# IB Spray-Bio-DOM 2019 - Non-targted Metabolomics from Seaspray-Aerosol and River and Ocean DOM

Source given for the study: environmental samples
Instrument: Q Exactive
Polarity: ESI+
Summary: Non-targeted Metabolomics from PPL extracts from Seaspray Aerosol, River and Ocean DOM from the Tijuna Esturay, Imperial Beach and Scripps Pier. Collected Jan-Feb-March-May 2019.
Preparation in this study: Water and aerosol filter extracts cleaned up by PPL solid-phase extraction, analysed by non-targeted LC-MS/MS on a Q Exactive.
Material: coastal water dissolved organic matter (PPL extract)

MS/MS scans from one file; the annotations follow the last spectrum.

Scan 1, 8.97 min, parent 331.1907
- x=81.0701 y=13 C6H9+
- x=95.0857 y=13 C7H11+
- x=105.0700 y=14 C8H9+
- x=107.0856 y=20 C8H11+
- x=109.1014 y=30 C8H13+
- x=111.1170 y=23 C8H15+
- x=119.0857 y=17 C9H11+
- x=133.1012 y=15 C10H13+ (C10H14O4 lost)
- x=145.1014 y=13 C11H13+ (C9H14O4 lost)
- x=151.0755 y=13 C9H11O2+ (C11H16O2 lost)
- x=157.1012 y=12 C12H13+ (C8H14O4 lost)
- x=159.0807 y=22 C11H11O+ (C9H16O3 lost)
- x=161.0964 y=12 C11H13O+ (C9H14O3 lost)
- x=169.1013 y=16 C13H13+ (C7H14O4 lost)
- x=171.1168 y=15 C13H15+ (C7H12O4 lost)
- x=173.0963 y=12 C12H13O+ (C8H14O3 lost)
- x=183.1171 y=14 C14H15+ (C6H12O4 lost)
- x=185.0965 y=18 C13H13O+ (C7H14O3 lost)
- x=187.1122 y=13 C13H15O+ (C7H12O3 lost)
- x=203.0705 y=15 C12H11O3+ (C8H16O lost)
- x=211.1125 y=15 C15H15O+ (C5H12O3 lost)
- x=225.1638 y=14 C17H21+ (C3H6O4 lost)
- x=229.1220 y=12 C15H17O2+ (C5H10O2 lost)
- x=267.1749 y=15 C19H23O+ (CH2O2 + H2O lost)
- x=271.1696 y=16 C18H23O2+ (C2H4O2 lost)
- x=285.1855 y=24 C19H25O2+ (CH2O2 lost)
- x=313.1803 y=43 C20H25O3+ (H2O lost)
- x=331.1907 y=100 precursor
Scan 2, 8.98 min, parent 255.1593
- x=81.0702 y=3
- x=83.0857 y=2
- x=93.0701 y=2
- x=95.0857 y=5 C7H11+ (C7H12O4 lost)
- x=107.0857 y=4 C8H11+ (C6H12O4 lost)
- x=109.1013 y=4 C8H13+ (C6H10O4 lost)
- x=119.0856 y=2
- x=121.1013 y=4
- x=125.0235 y=22 C6H5O3+ (C8H18O lost)
- x=125.0963 y=5 C8H13O+ (C6H10O3 lost)
- x=133.1014 y=2
- x=135.1170 y=2
- x=137.0962 y=4
- x=143.0341 y=12 C6H7O4+ (C8H16 lost)
- x=147.1171 y=2
- x=153.0912 y=11 C9H13O2+ (C5H10O2 lost)
- x=159.1170 y=3
- x=163.0757 y=3
- x=167.1432 y=6 C11H19O+ (C3H4O3 lost)
- x=177.1277 y=3
- x=181.0861 y=75 C10H13O3+ (C4H10O lost)
- x=195.1379 y=4
- x=199.0967 y=100 C10H15O4+ (C4H8 lost)
- x=209.1535 y=5 C13H21O2+ (CH2O2 lost)
- x=214.2168 y=26
- x=223.1332 y=2
- x=237.1486 y=11 C14H21O3+ (H2O lost)
- x=255.1587 y=22 precursor
Scan 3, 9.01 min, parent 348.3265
- x=81.0701 y=1
- x=91.0544 y=34 C7H7+
- x=95.0855 y=1
- x=109.1013 y=1
- x=136.1121 y=1
- x=240.2685 y=1
- x=256.2639 y=23 C16H34NO+ (C7H8 lost)
- x=312.3264 y=2
- x=331.1913 y=1
- x=348.3271 y=100 precursor
Scan 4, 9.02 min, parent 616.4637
- x=97.0651 y=2
- x=99.0805 y=5 C6H11O+
- x=101.0963 y=4 C6H13O+
- x=115.0755 y=13 C6H11O2+
- x=117.0912 y=100 C6H13O2+
- x=175.1332 y=41 C9H19O3+
- x=233.1750 y=15 C12H25O4+
- x=291.2169 y=4
Scan 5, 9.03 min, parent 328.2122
- x=95.0856 y=5 C7H11+
- x=107.0856 y=10 C8H11+
- x=121.1013 y=5 C9H13+
- x=149.0963 y=33 C10H13O+ (C7H17NO4 lost)
- x=155.1068 y=7 C9H15O2+ (C8H15NO3 lost)
- x=158.1178 y=10 C8H16NO2+ (C9H14O3 lost)
- x=158.1907 y=5 C10H24N+ (C7H6O5 lost)
- x=159.1170 y=5 C12H15+ (C5H15NO5 lost)
- x=161.1327 y=6 C12H17+ (C5H13NO5 lost)
- x=165.0911 y=6 C10H13O2+ (C7H17NO3 lost)
- x=175.1121 y=5 C12H15O+ (C5H15NO4 lost)
- x=187.1483 y=7 C14H19+ (C3H11NO5 lost)
- x=191.1067 y=13
- x=199.1481 y=5 C15H19+ (C2H11NO5 lost)
- x=201.1639 y=21 C15H21+ (C2H9NO5 lost)
- x=215.1434 y=9 C15H19O+ (C2H11NO4 lost)
- x=219.1020 y=11
- x=229.1590 y=54 C16H21O+ (CH9NO4 lost)
- x=231.1746 y=6 C16H23O+ (CH7NO4 lost)
- x=233.1177 y=8 C14H17O3+ (C3H13NO2 lost)
- x=233.1539 y=4 C15H21O2+ (C2H9NO3 lost)
- x=247.1696 y=35 C16H23O2+ (CH7NO3 lost)
- x=249.1851 y=4 C16H25O2+ (CH5NO3 lost)
- x=257.1539 y=26 C17H21O2+ (H9NO3 lost)
- x=265.1802 y=9 C16H25O3+ (CH5NO2 lost)
- x=275.1645 y=100 C17H23O3+ (2 H2O + NH3 lost)
- x=293.1750 y=57 C17H25O4+ (H2O + NH3 lost)
- x=311.1857 y=49 C17H27O5+ (NH3 lost)
Scan 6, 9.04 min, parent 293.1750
- x=93.0700 y=24 C7H9+
- x=95.0856 y=29 C7H11+ (C10H14O4 lost)
- x=107.0857 y=39 C8H11+ (C9H14O4 lost)
- x=109.0649 y=23 C7H9O+ (C10H16O3 lost)
- x=119.0857 y=28 C9H11+ (C8H14O4 lost)
- x=121.1014 y=23 C9H13+ (C8H12O4 lost)
- x=133.1015 y=34 C10H13+ (C7H12O4 lost)
- x=145.1014 y=40 C11H13+ (C6H12O4 lost)
- x=147.1169 y=24 C11H15+ (C6H10O4 lost)
- x=149.0963 y=59 C10H13O+ (C7H12O3 lost)
- x=159.1171 y=41 C12H15+ (C5H10O4 lost)
- x=173.0964 y=28 C12H13O+ (C5H12O3 lost)
- x=173.1327 y=29
- x=187.1119 y=31 C13H15O+ (C4H10O3 lost)
- x=187.1484 y=32 C14H19+ (C3H6O4 lost)
- x=191.1067 y=29 C12H15O2+ (C5H10O2 lost)
- x=201.1273 y=23 C14H17O+ (C3H8O3 lost)
- x=201.1642 y=42
- x=215.1435 y=45 C15H19O+ (C2H6O3 lost)
- x=219.1019 y=29 C13H15O3+ (C4H10O lost)
- x=229.1591 y=75 C16H21O+ (CH2O2 + H2O lost)
- x=233.1172 y=32 C14H17O3+ (C3H8O lost)
- x=233.1540 y=38 C15H21O2+ (C2H4O2 lost)
- x=247.1693 y=65 C16H23O2+ (CH2O2 lost)
- x=257.1541 y=38 C17H21O2+ (2 H2O lost)
- x=261.1490 y=33
- x=275.1646 y=100 C17H23O3+ (H2O lost)
- x=293.1749 y=99 precursor
Scan 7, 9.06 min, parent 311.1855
- x=81.0702 y=16 C6H9+
- x=95.0857 y=27 C7H11+
- x=107.0858 y=30 C8H11+
- x=109.1013 y=21 C8H13+
- x=119.0859 y=20 C9H11+ (C8H16O5 lost)
- x=121.1014 y=27 C9H13+ (C8H14O5 lost)
- x=133.1015 y=20 C10H13+ (C7H14O5 lost)
- x=145.1014 y=30 C11H13+ (C6H14O5 lost)
- x=149.0964 y=55 C10H13O+ (C7H14O4 lost)
- x=159.1169 y=18 C12H15+ (C5H12O5 lost)
- x=173.0963 y=24
- x=177.0914 y=18 C11H13O2+ (C6H14O3 lost)
- x=191.1066 y=31 C12H15O2+ (C5H12O3 lost)
- x=201.1640 y=37 C15H21+ (C2H6O5 lost)
- x=205.0860 y=30
- x=209.1185 y=16 C12H17O3+ (C5H10O2 lost)
- x=215.1432 y=19 C15H19O+ (C2H8O4 lost)
- x=219.1020 y=28
- x=229.1591 y=65 C16H21O+ (CH6O4 lost)
- x=233.1173 y=21 C14H17O3+ (C3H10O2 lost)
- x=233.1537 y=21 C15H21O2+ (C2H6O3 lost)
- x=247.1698 y=39 C16H23O2+ (CH2O2 + H2O lost)
- x=251.1256 y=16
- x=257.1538 y=20 C17H21O2+ (3 H2O lost)
- x=265.1812 y=18
- x=275.1646 y=65 C17H23O3+ (2 H2O lost)
- x=293.1777 y=20
- x=311.1858 y=100 precursor
Scan 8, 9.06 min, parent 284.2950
- x=85.0650 y=8 C5H9O+ (C13H29N lost)
- x=127.1119 y=100 C8H15O+ (C10H23N lost)
- x=158.1906 y=14 C10H24N+ (C8H14O lost)
- x=284.2952 y=39 precursor
Scan 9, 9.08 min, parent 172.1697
- x=81.0700 y=1 C6H9+ (C4H13NO lost)
- x=83.0857 y=1 C6H11+ (C4H11NO lost)
- x=85.1013 y=1 C6H13+ (C4H9NO lost)
- x=88.0759 y=19 C4H10NO+ (C6H12 lost)
- x=95.0857 y=1
- x=100.0759 y=1 C5H10NO+ (C5H12 lost)
- x=100.0839 y=1
- x=102.0915 y=11 C5H12NO+ (C5H10 lost)
- x=109.1014 y=5 C8H13+ (C2H9NO lost)
- x=111.0806 y=1
- x=116.1071 y=3 C6H14NO+ (C4H8 lost)
- x=130.1229 y=1
- x=140.1153 y=1
- x=148.9772 y=1
- x=157.0974 y=1
- x=172.1698 y=100 precursor
Scan 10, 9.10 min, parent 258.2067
- x=79.0543 y=2
- x=81.0699 y=13 C6H9+ (C8H19NO3 lost)
- x=83.0855 y=10 C6H11+ (C8H17NO3 lost)
- x=93.0698 y=6 C7H9+ (C7H19NO3 lost)
- x=95.0854 y=11 C7H11+ (C7H17NO3 lost)
- x=97.0646 y=4 C6H9O+ (C8H19NO2 lost)
- x=97.1010 y=8 C7H13+ (C7H15NO3 lost)
- x=107.0853 y=11 C8H11+ (C6H17NO3 lost)
- x=109.1010 y=3
- x=111.0802 y=4 C7H11O+ (C7H17NO2 lost)
- x=121.1010 y=9 C9H13+ (C5H15NO3 lost)
- x=124.1119 y=3
- x=125.0959 y=2
- x=131.0853 y=3
- x=135.1166 y=3
- x=163.1479 y=28 C12H19+ (C2H9NO3 lost)
- x=173.1323 y=11 C13H17+ (CH11NO3 lost)
- x=180.1743 y=30 C12H22N+ (C2H6O3 lost)
- x=181.1584 y=13 C12H21O+ (C2H7NO2 lost)
- x=191.1427 y=3
- x=198.1849 y=5 C12H24NO+ (C2H4O2 lost)
- x=208.1692 y=11 C13H22NO+ (CH6O2 lost)
- x=209.1532 y=2
- x=226.1798 y=100 C13H24NO2+ (CH4O lost)
- x=258.2060 y=2 precursor
Scan 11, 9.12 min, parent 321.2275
- x=81.0702 y=4
- x=83.0858 y=6 C6H11+
- x=91.0544 y=25 C7H7+
- x=92.0577 y=10
- x=93.0700 y=3
- x=95.0856 y=4 C7H11+
- x=97.1014 y=6 C7H13+
- x=107.0858 y=4
- x=109.1013 y=5 C8H13+
- x=119.0857 y=4 C9H11+
- x=133.1013 y=4
- x=136.1122 y=13
- x=137.1157 y=10
- x=145.1013 y=4
- x=149.0963 y=3
- x=159.1170 y=4
- x=171.1382 y=100 C10H19O2+ (C6H14O4 lost)
- x=173.1327 y=4
- x=183.1748 y=4
- x=184.1782 y=5
- x=201.1279 y=3
- x=213.2409 y=4
- x=229.1229 y=3
- x=229.2352 y=3
- x=261.1488 y=3
- x=280.1888 y=18
- x=303.1599 y=4
- x=303.1961 y=5
Scan 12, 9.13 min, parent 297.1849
- x=81.0702 y=11 C6H9+
- x=89.0599 y=80
- x=93.0701 y=11 C7H9+
- x=95.0857 y=13 C7H11+
- x=107.0857 y=17 C8H11+ (C12H14O2 lost)
- x=109.1014 y=27 C8H13+ (C12H12O2 lost)
- x=111.0806 y=17 C7H11O+ (C13H14O lost)
- x=111.1171 y=14 C8H15+ (C12H10O2 lost)
- x=113.0598 y=21 C6H9O2+ (C14H16 lost)
- x=119.0857 y=35 C9H11+ (C11H14O2 lost)
- x=121.1014 y=17 C9H13+ (C11H12O2 lost)
- x=123.0806 y=70 C8H11O+ (C12H14O lost)
- x=125.0963 y=32 C8H13O+ (C12H12O lost)
- x=133.0861 y=12
- x=133.1013 y=17 C10H13+ (C10H12O2 lost)
- x=145.1013 y=19 C11H13+ (C9H12O2 lost)
- x=151.0968 y=18
- x=159.1172 y=23 C12H15+ (C8H10O2 lost)
- x=163.1120 y=39 C11H15O+ (C9H10O lost)
- x=203.1435 y=15 C14H19O+ (C6H6O lost)
- x=205.1227 y=11 C13H17O2+ (C7H8 lost)
- x=209.1331 y=17 C16H17+ (C4H8O2 lost)
- x=221.1539 y=22 C14H21O2+ (C6H4 lost)
- x=237.1676 y=11
- x=239.1644 y=31
- x=247.1696 y=19 C16H23O2+ (C4H2 lost)
- x=251.1809 y=21
- x=297.1856 y=100 precursor
Scan 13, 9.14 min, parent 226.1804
- x=79.0545 y=5 C6H7+ (C7H17NO2 lost)
- x=81.0701 y=24 C6H9+ (C7H15NO2 lost)
- x=83.0858 y=21 C6H11+ (C7H13NO2 lost)
- x=91.0543 y=4 C7H7+ (C6H17NO2 lost)
- x=93.0700 y=9 C7H9+ (C6H15NO2 lost)
- x=95.0857 y=22 C7H11+ (C6H13NO2 lost)
- x=97.0650 y=6 C6H9O+ (C7H15NO lost)
- x=97.1013 y=15 C7H13+ (C6H11NO2 lost)
- x=100.0758 y=5 C5H10NO+ (C8H14O lost)
- x=107.0857 y=20 C8H11+ (C5H13NO2 lost)
- x=109.1014 y=5 C8H13+ (C5H11NO2 lost)
- x=110.0966 y=5 C7H12N+ (C6H12O2 lost)
- x=111.0806 y=6 C7H11O+ (C6H13NO lost)
- x=114.0916 y=5 C6H12NO+ (C7H12O lost)
- x=121.1014 y=15 C9H13+ (C4H11NO2 lost)
- x=124.1123 y=8 C8H14N+ (C5H10O2 lost)
- x=125.0963 y=3 C8H13O+ (C5H11NO lost)
- x=131.0857 y=5 C10H11+ (C3H13NO2 lost)
- x=135.1170 y=4 C10H15+ (C3H9NO2 lost)
- x=138.1278 y=6 C9H16N+ (C4H8O2 lost)
- x=163.1484 y=34 C12H19+ (CH5NO2 lost)
- x=173.1328 y=9 C13H17+ (2 H2O + NH3 lost)
- x=180.1749 y=75 C12H22N+ (CH2O2 lost)
- x=181.1590 y=11 C12H21O+ (CH3NO lost)
- x=190.1591 y=4 C13H20N+ (2 H2O lost)
- x=198.1854 y=10
- x=208.1699 y=7 C13H22NO+ (H2O lost)
- x=226.1806 y=100 precursor
Scan 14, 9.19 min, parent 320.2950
- x=81.0701 y=6 C6H9+
- x=83.0858 y=7 C6H11+
- x=91.0544 y=36 C7H7+
- x=95.0857 y=10 C7H11+
- x=97.1014 y=7 C7H13+
- x=103.0394 y=2
- x=107.0858 y=2 C8H11+
- x=109.1013 y=6 C8H13+
- x=111.1170 y=3 C8H15+
- x=119.0859 y=2 C9H11+
- x=121.1014 y=3 C9H13+ (C12H25NO lost)
- x=123.1169 y=2 C9H15+ (C12H23NO lost)
- x=127.1119 y=5 C8H15O+ (C13H23N lost)
- x=136.1123 y=25 C9H14N+ (C12H24O lost)
- x=151.1481 y=4 C11H19+ (C10H19NO lost)
- x=158.1907 y=4 C10H24N+ (C11H14O lost)
- x=161.1328 y=3 C12H17+ (C9H21NO lost)
- x=179.1432 y=5 C12H19O+ (C9H19N lost)
- x=183.1747 y=9 C12H23O+ (C9H15N lost)
- x=197.1548 y=4
- x=212.2377 y=5 C14H30N+ (C7H8O lost)
- x=228.2330 y=4 C14H30NO+ (C7H8 lost)
- x=284.2959 y=2
- x=285.1514 y=2
- x=302.1836 y=2
- x=302.2115 y=2
- x=303.1630 y=2
- x=320.2971 y=100 precursor
Scan 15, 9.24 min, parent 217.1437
- x=79.0544 y=7 C6H7+ (C5H14O4 lost)
- x=81.0700 y=6 C6H9+ (C5H12O4 lost)
- x=83.0856 y=17 C6H11+ (C5H10O4 lost)
- x=93.0699 y=7 C7H9+ (C4H12O4 lost)
- x=97.1012 y=71 C7H13+ (C4H8O4 lost)
- x=107.0855 y=30 C8H11+ (C3H10O4 lost)
- x=111.0804 y=3
- x=125.0961 y=100 C8H13O+ (C3H8O3 lost)
- x=135.0804 y=24 C9H11O+ (C2H10O3 lost)
- x=153.0910 y=19 C9H13O2+ (C2H8O2 lost)
- x=157.1223 y=9 C9H17O2+ (C2H4O2 lost)
- x=171.1017 y=4
- x=185.1170 y=3
- x=203.1277 y=52 C10H19O4+ (CH2 lost)
Scan 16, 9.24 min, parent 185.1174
- x=79.0545 y=19 C6H7+ (C4H10O3 lost)
- x=81.0702 y=14 C6H9+ (C4H8O3 lost)
- x=83.0494 y=4 C5H7O+ (C5H10O2 lost)
- x=83.0858 y=43 C6H11+ (C4H6O3 lost)
- x=91.0544 y=3
- x=93.0700 y=12 C7H9+ (C3H8O3 lost)
- x=97.0651 y=2
- x=97.1014 y=100 C7H13+ (C3H4O3 lost)
- x=107.0857 y=36 C8H11+ (C2H6O3 lost)
- x=109.1014 y=3
- x=111.0806 y=5 C7H11O+ (C3H6O2 lost)
- x=117.0699 y=3
- x=125.0963 y=50 C8H13O+ (C2H4O2 lost)
- x=135.0806 y=8 C9H11O+ (CH6O2 lost)
- x=149.1326 y=3
- x=153.0912 y=2
- x=157.1014 y=2
- x=167.1433 y=2
Scan 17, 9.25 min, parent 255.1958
- x=83.0857 y=12 C6H11+ (C9H16O3 lost)
- x=85.0650 y=11 C5H9O+ (C10H18O2 lost)
- x=95.0856 y=28 C7H11+ (C8H16O3 lost)
- x=107.0856 y=40 C8H11+ (C7H16O3 lost)
- x=109.1013 y=67 C8H13+ (C7H14O3 lost)
- x=111.0806 y=13 C7H11O+ (C8H16O2 lost)
- x=113.0598 y=20 C6H9O2+ (C9H18O lost)
- x=113.0961 y=8 C7H13O+ (C8H14O2 lost)
- x=119.0857 y=9 C9H11+ (C6H16O3 lost)
- x=121.1013 y=45 C9H13+ (C6H14O3 lost)
- x=123.0805 y=10 C8H11O+ (C7H16O2 lost)
- x=123.1169 y=12 C9H15+ (C6H12O3 lost)
- x=125.0962 y=9 C8H13O+ (C7H14O2 lost)
- x=135.1169 y=28 C10H15+ (C5H12O3 lost)
- x=137.0962 y=23 C9H13O+ (C6H14O2 lost)
- x=151.1119 y=19 C10H15O+ (C5H12O2 lost)
- x=161.1327 y=27 C12H17+ (C3H10O3 lost)
- x=163.1483 y=12 C12H19+ (C3H8O3 lost)
- x=175.1483 y=14 C13H19+ (C2H8O3 lost)
- x=177.1278 y=16 C12H17O+ (C3H10O2 lost)
- x=177.1639 y=30 C13H21+ (C2H6O3 lost)
- x=179.1432 y=30 C12H19O+ (C3H8O2 lost)
- x=191.1796 y=76 C14H23+ (CH2O2 + H2O lost)
- x=201.1639 y=15 C15H21+ (3 H2O lost)
- x=209.1174 y=37
- x=219.1747 y=49 C15H23O+ (2 H2O lost)
- x=237.1123 y=11
- x=237.1852 y=100 C15H25O2+ (H2O lost)
Scan 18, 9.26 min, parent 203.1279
- x=79.0544 y=7 C6H7+ (C4H12O4 lost)
- x=81.0701 y=6 C6H9+ (C4H10O4 lost)
- x=83.0857 y=21 C6H11+ (C4H8O4 lost)
- x=93.0700 y=7 C7H9+ (C3H10O4 lost)
- x=97.1012 y=79 C7H13+ (C3H6O4 lost)
- x=107.0856 y=30 C8H11+ (C2H8O4 lost)
- x=111.0805 y=3
- x=117.0698 y=2
- x=125.0961 y=100 C8H13O+ (C2H6O3 lost)
- x=135.0804 y=20 C9H11O+ (CH8O3 lost)
- x=143.1067 y=3
- x=153.0910 y=15 C9H13O2+ (CH6O2 lost)
- x=157.1224 y=7 C9H17O2+ (CH2O2 lost)
- x=171.1016 y=4 C9H15O3+ (CH4O lost)
- x=189.1121 y=3
- x=203.1276 y=30 precursor
Scan 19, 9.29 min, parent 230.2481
- x=81.0701 y=4 C6H9+ (C8H23NO lost)
- x=83.0858 y=12 C6H11+ (C8H21NO lost)
- x=85.1013 y=4 C6H13+ (C8H19NO lost)
- x=93.0702 y=2
- x=95.0857 y=7 C7H11+ (C7H21NO lost)
- x=97.1014 y=11 C7H13+ (C7H19NO lost)
- x=107.0856 y=3
- x=109.1012 y=4
- x=111.1171 y=2
- x=121.1012 y=5
- x=135.1171 y=4
- x=137.1330 y=4
- x=177.1642 y=11
- x=189.1123 y=2
- x=189.1281 y=2
- x=212.2024 y=4
- x=212.2376 y=100 C14H30N+ (H2O lost)
- x=213.1852 y=10
- x=230.2482 y=50 precursor
Scan 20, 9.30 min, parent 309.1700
- x=109.1014 y=2
- x=119.0856 y=2
- x=165.0912 y=2
- x=207.1019 y=18 C12H15O3+ (C5H10O2 lost)
- x=263.1646 y=98 C16H23O3+ (CH2O2 lost)
- x=291.1597 y=100 C17H23O4+ (H2O lost)
- x=309.1699 y=20 precursor
Scan 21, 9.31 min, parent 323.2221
- x=79.0545 y=17 C6H7+
- x=81.0702 y=31 C6H9+
- x=91.0544 y=35 C7H7+
- x=93.0701 y=31 C7H9+
- x=95.0857 y=24 C7H11+
- x=105.0700 y=37 C8H9+
- x=107.0856 y=26 C8H11+
- x=109.1014 y=17 C8H13+
- x=119.0857 y=43 C9H11+
- x=121.1013 y=50 C9H13+
- x=131.0857 y=35 C10H11+ (C9H20O4 lost)
- x=133.1013 y=100 C10H13+ (C9H18O4 lost)
- x=135.1169 y=34 C10H15+ (C9H16O4 lost)
- x=143.0858 y=14 C11H11+ (C8H20O4 lost)
- x=145.1014 y=29 C11H13+ (C8H18O4 lost)
- x=147.1170 y=66 C11H15+ (C8H16O4 lost)
- x=149.0963 y=21 C10H13O+ (C9H18O3 lost)
- x=157.1014 y=21 C12H13+ (C7H18O4 lost)
- x=159.1170 y=15 C12H15+ (C7H16O4 lost)
- x=165.0912 y=20 C10H13O2+ (C9H18O2 lost)
- x=171.1171 y=32 C13H15+ (C6H16O4 lost)
- x=185.1327 y=14
- x=203.1437 y=14 C14H19O+ (C5H12O3 lost)
- x=203.1798 y=19 C15H23+ (C4H8O4 lost)
- x=213.1641 y=75 C16H21+ (C3H10O4 lost)
- x=231.1747 y=82 C16H23O+ (C3H8O3 lost)
- x=291.1961 y=14 C18H27O3+ (CH4O lost)
- x=323.2222 y=51 precursor
Scan 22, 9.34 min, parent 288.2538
- x=88.0759 y=100 C4H10NO+
- x=90.0551 y=3
- x=95.0856 y=3 C7H11+ (C9H23NO3 lost)
- x=106.0864 y=23 C4H12NO2+ (C12H22O lost)
- x=151.1483 y=2
- x=227.2009 y=54 C14H27O2+ (C2H7NO lost)
- x=288.2538 y=38 precursor

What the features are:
1 (331.1907): The ion is C20H27O4+.
2 (255.1593): The ion is C14H23O4+.
3 (348.3265): The ion is C23H42NO+. Likely class: Benzene and substituted derivatives.
4 (616.4637): PPG (10), CC(O)COC(C)COC(C)COC(C)COC(C)COC(C)COC(C)COC(C)COC(C)COC(C)CO or a close isomer (C30H62O11, [M+NH4]+). Likely class: Organooxygen compounds.
Chance of each structure for C30H62O11 [M+NH4]+: PPG (10), CC(O)COC(C)COC(C)COC(C)COC(C)COC(C)COC(C)COC(C)COC(C)COC(C)CO: 48% | CC(O)COC(C)COC(C)COC(C)COC(C)COCC(C)OCC(C)OCC(C)OCC(C)OCC(C)O: 10% | not listed: 42%
5 (328.2122): The ion is C17H30NO5+.
6 (293.1750): Level 3: related to the [M+H]+ ion of parthenolide, C=C1C(=O)OC2C1CCC(C)=CCCC1(C)OC21, with +C2H4O (+44.0262 Da). Formula C17H24O4, [M+H]+. The link is tentative. Possibly an in-source product of 5.
7 (311.1855): The ion is C17H27O5+. May be an in-source fragment of 5.
8 (284.2950): The ion is C18H38NO+.
9 (172.1697): C10H22NO+; most likely C10H21NO as [M+H]+. No structure assigned.
Chance of each structure for C10H21NO [M+H]+: Decanamide, CCCCCCCCCC(N)=O: 20% | not listed: 80%
10 (258.2067): The ion is C14H28NO3+. Likely class: Fatty Acyls.
11 (321.2275): C16H33O6+; most likely C16H32O6 as [M+H]+. No structure assigned.
Chance of each structure for C16H32O6 [M+H]+: 2-[2-[2-(2-hydroxyethoxy)ethoxy]ethoxy]ethyl octanoate, CCCCCCCC(=O)OCCOCCOCCOCCO: 16% | not listed: 84%
12 (297.1849): The ion is C20H25O2+.
13 (226.1804): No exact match. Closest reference: Brassylic acid, O=C(O)CCCCCCCCCCCC(=O)O ([M+H-H2O]+ 227.1642), shifted by -0.9840 (+HN -O). Ion formula C13H24NO2+. Probably O replaced by NH (such as acid to amide); the site is not known. The formula is firmer than the structure. May be an in-source fragment of 10.
14 (320.2950): The ion is C21H38NO+. Likely class: Benzene and substituted derivatives.
15 (217.1437): C11H21O4+; most likely C11H20O4 as [M+H]+. No structure assigned. Likely class: Fatty Acyls.
Chance of each structure for C11H20O4 [M+H]+: Dimethyl azelate, COC(=O)CCCCCCCC(=O)OC: 58% | 10-Methoxy-10-oxodecanoic acid, COC(=O)CCCCCCCCC(=O)O: 4% | not listed: 38%
16 (185.1174): The ion is C10H17O3+.
17 (255.1958): The ion is C15H27O3+.
18 (203.1279): The ion is C10H19O4+. Possibly formed in the source.
19 (230.2481): C14H32NO+; most likely C14H31NO as [M+H]+. No structure assigned.
20 (309.1700): C17H25O5+; most likely C17H24O5 as [M+H]+. No structure assigned.
21 (323.2221): The ion is C19H31O4+.
22 (288.2538): [M+H]+, C16H33NO3, CCCCCCCCCCCC(=O)N(CCO)CCO, Lauryl diethanolamide [level 2] Chain, branch and double-bond positions are not determined.
